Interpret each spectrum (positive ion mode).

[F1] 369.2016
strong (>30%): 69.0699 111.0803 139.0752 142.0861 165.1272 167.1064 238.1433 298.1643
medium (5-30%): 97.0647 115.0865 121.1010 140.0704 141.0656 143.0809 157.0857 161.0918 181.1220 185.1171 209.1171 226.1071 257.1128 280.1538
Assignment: The ion is C18H29N2O6+. Eluted at 3.1 min.
Annotated peaks: 69.0699 = C5H9+; 97.0647 = C6H9O+; 111.0803 = C7H11O+; 115.0865 = C5H11N2O+; 121.1010 = C9H13+; 139.0752 = C8H11O2+; 140.0704 = C7H10NO2+; 141.0656 = C6H9N2O2+; 142.0861 = C7H12NO2+; 143.0809 = C6H11N2O2+; 157.0857 = C8H13O3+; 161.0918 = C6H13N2O3+; 165.1272 = C11H17O+; 167.1064 = C10H15O2+; 181.1220 = C11H17O2+ (C7H12N2O4 lost); 185.1171 = C10H17O3+ (C8H12N2O3 lost); 209.1171 = C12H17O3+ (C6H12N2O3 lost); 226.1071 = C11H16NO4+ (C7H13NO2 lost); 238.1433 = C13H20NO3+ (C5H9NO3 lost); 257.1128 = C11H17N2O5+ (C7H12O lost); 280.1538 = C15H22NO4+ (C3H7NO2 lost); 298.1643 = C15H24NO5+ (C3H5NO lost)

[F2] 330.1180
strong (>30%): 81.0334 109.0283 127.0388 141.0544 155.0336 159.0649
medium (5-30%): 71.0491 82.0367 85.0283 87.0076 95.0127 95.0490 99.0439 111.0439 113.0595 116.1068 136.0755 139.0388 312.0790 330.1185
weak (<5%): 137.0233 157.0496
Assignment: The ion is C14H20NO8+. Eluted at 2.6 min.
Annotated peaks: 71.0491 = C4H7O+; 81.0334 = C5H5O+; 85.0283 = C4H5O2+; 87.0076 = C3H3O3+; 95.0127 = C5H3O2+; 95.0490 = C6H7O+; 99.0439 = C5H7O2+; 109.0283 = C6H5O2+; 111.0439 = C6H7O2+; 113.0595 = C6H9O2+; 127.0388 = C6H7O3+; 137.0233 = C7H5O3+ (C7H15NO5 lost); 139.0388 = C7H7O3+ (C7H13NO5 lost); 141.0544 = C7H9O3+ (C7H11NO5 lost); 155.0336 = C7H7O4+ (C7H13NO4 lost); 157.0496 = C7H9O4+ (C7H11NO4 lost); 159.0649 = C7H11O4+ (C7H9NO4 lost); 330.1185 = C14H20NO8+ (precursor)

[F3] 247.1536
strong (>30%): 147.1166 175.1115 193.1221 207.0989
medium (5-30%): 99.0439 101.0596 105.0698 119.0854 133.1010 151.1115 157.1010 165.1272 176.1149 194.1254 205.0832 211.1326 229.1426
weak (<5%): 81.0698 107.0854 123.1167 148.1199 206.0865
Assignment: Likely formula C12H22O5 ([M+H]+, ion C12H23O5+). Eluted at 3.0 min.
Annotated peaks: 99.0439 = C5H7O2+ (C7H16O3 lost); 101.0596 = C5H9O2+ (C7H14O3 lost); 105.0698 = C8H9+ (C4H14O5 lost); 107.0854 = C8H11+ (C4H12O5 lost); 119.0854 = C9H11+ (C3H12O5 lost); 133.1010 = C10H13+ (C2H10O5 lost); 147.1166 = C11H15+ (CH8O5 lost); 151.1115 = C10H15O+ (C2H8O4 lost); 157.1010 = C12H13+ (H10O5 lost); 165.1272 = C11H17O+ (CH6O4 lost); 175.1115 = C12H15O+ (H8O4 lost); 193.1221 = C12H17O2+ (3 H2O lost); 211.1326 = C12H19O3+ (2 H2O lost); 229.1426 = C12H21O4+ (H2O lost)
Structure candidates for C12H22O5 [M+H]+, most likely first: 12% 6-hydroxydodecanedioic acid, O=C(O)CCCCCC(O)CCCCC(=O)O; 7% 5-hydroxydodecanedioic acid, O=C(O)CCCCCCC(O)CCCC(=O)O; 81% none of these

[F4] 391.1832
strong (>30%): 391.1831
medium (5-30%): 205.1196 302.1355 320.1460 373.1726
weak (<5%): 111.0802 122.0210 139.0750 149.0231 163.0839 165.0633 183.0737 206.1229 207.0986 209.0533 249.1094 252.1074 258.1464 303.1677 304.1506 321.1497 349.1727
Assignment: Likely formula C18H28N2O6 ([M+Na]+, ion C18H28N2NaO6+). Eluted at 3.1 min.
Annotated peaks: 111.0802 = C7H11O+; 122.0210 = C4H5NNaO2+; 139.0750 = C8H11O2+; 149.0231 = C8H5O3+; 163.0839 = C7H12N2NaO+; 165.0633 = C6H10N2NaO2+; 183.0737 = C6H12N2NaO3+; 205.1196 = C11H18NaO2+ (C7H10N2O4 lost); 207.0986 = C10H16NaO3+ (C8H12N2O3 lost); 209.0533 = C7H10N2NaO4+ (C11H18O2 lost); 249.1094 = C12H18NaO4+ (C6H10N2O2 lost); 258.1464 = C14H21NNaO2+ (C4H7NO4 lost); 302.1355 = C15H21NNaO4+ (C3H7NO2 lost); 303.1677 = C15H24N2NaO3+ (C3H4O3 lost); 304.1506 = C15H23NNaO4+ (C3H5NO2 lost); 320.1460 = C15H23NNaO5+ (C3H5NO lost); 349.1727 = C16H26N2NaO5+ (C2H2O lost); 373.1726 = C18H26N2NaO5+ (H2O lost); 391.1831 = C18H28N2NaO6+ (precursor)

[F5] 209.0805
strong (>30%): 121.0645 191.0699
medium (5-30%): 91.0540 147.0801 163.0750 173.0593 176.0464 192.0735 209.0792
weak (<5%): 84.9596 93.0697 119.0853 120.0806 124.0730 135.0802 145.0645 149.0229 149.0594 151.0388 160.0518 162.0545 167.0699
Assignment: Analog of Citrinin (CC1=c2c(C)c(O)c(C(=O)O)c(O)c2=COC1C); mass difference -42.0106, -C2H2O. So [M+H]+ of C11H12O4. The scaffold is a hypothesis. Eluted at 1.5 min.
Annotated peaks: 119.0853 = C9H11+ (C2H2O4 lost); 121.0645 = C8H9O+ (C3H4O3 lost); 135.0802 = C9H11O+ (C2H2O3 lost); 145.0645 = C10H9O+ (CH2O2 + H2O lost); 147.0801 = C10H11O+ (CH2O3 lost); 149.0594 = C9H9O2+ (C2H4O2 lost); 163.0750 = C10H11O2+ (CH2O2 lost); 167.0699 = C9H11O3+ (C2H2O lost); 173.0593 = C11H9O2+ (2 H2O lost); 176.0464 = C10H8O3+•; 191.0699 = C11H11O3+ (H2O lost); 209.0792 = C11H13O4+ (precursor)

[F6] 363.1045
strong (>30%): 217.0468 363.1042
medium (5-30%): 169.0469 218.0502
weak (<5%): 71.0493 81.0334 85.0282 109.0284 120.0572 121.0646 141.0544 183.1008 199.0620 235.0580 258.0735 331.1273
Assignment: Likely formula C16H20O8 ([M+Na]+, ion C16H20NaO8+). Eluted at 2.4 min.
Annotated peaks: 169.0469 = C6H10NaO4+ (C10H10O4 lost); 217.0468 = C10H10NaO4+ (C6H10O4 lost); 363.1042 = C16H20NaO8+ (precursor)

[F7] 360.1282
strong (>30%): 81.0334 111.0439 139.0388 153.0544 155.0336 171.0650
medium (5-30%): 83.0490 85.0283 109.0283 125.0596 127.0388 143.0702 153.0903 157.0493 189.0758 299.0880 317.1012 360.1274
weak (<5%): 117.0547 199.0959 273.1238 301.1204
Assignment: Likely formula C15H18O9 ([M+NH4]+, ion C15H22NO9+). Eluted at 3.0 min.
Annotated peaks: 81.0334 = C5H5O+; 83.0490 = C5H7O+; 85.0283 = C4H5O2+; 109.0283 = C6H5O2+; 111.0439 = C6H7O2+; 125.0596 = C7H9O2+; 127.0388 = C6H7O3+; 139.0388 = C7H7O3+; 143.0702 = C7H11O3+; 153.0544 = C8H9O3+; 153.0903 = C9H13O2+; 155.0336 = C7H7O4+; 157.0493 = C7H9O4+; 171.0650 = C8H11O4+ (C7H11NO5 lost); 189.0758 = C8H13O5+ (C7H9NO4 lost); 199.0959 = C10H15O4+ (C5H7NO5 lost); 360.1274 = C15H22NO9+ (precursor)

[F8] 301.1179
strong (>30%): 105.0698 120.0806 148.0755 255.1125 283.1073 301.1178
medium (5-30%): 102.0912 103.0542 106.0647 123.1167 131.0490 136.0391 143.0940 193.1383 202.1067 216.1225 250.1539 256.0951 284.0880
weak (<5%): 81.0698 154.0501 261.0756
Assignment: The ion is C16H17N2O4+. Eluted at 2.6 min.
Annotated peaks: 81.0698 = C6H9+; 103.0542 = C8H7+ (C8H10N2O4 lost); 105.0698 = C8H9+ (C8H8N2O4 lost); 106.0647 = C7H8N+ (C9H9NO4 lost); 120.0806 = C8H10N+ (C8H7NO4 lost); 131.0490 = C9H7O+ (C7H10N2O3 lost); 136.0391 = C7H6NO2+ (C9H11NO2 lost); 148.0755 = C9H10NO+ (C7H7NO3 lost); 154.0501 = C7H8NO3+ (C9H9NO lost); 255.1125 = C15H15N2O2+ (CH2O2 lost); 283.1073 = C16H15N2O3+ (H2O lost); 301.1178 = C16H17N2O4+ (precursor)

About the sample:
Organism or sample type: Alternaria
Instrument: Q Exactive
Preparation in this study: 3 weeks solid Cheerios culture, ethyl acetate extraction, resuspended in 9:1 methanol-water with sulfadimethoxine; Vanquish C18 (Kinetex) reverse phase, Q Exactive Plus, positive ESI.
Material: fungal culture extract
Time: 3 weeks
Extract: ethyl acetate
Method: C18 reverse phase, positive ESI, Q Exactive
Dataset: Chemical and Genetic Fungal Diversity
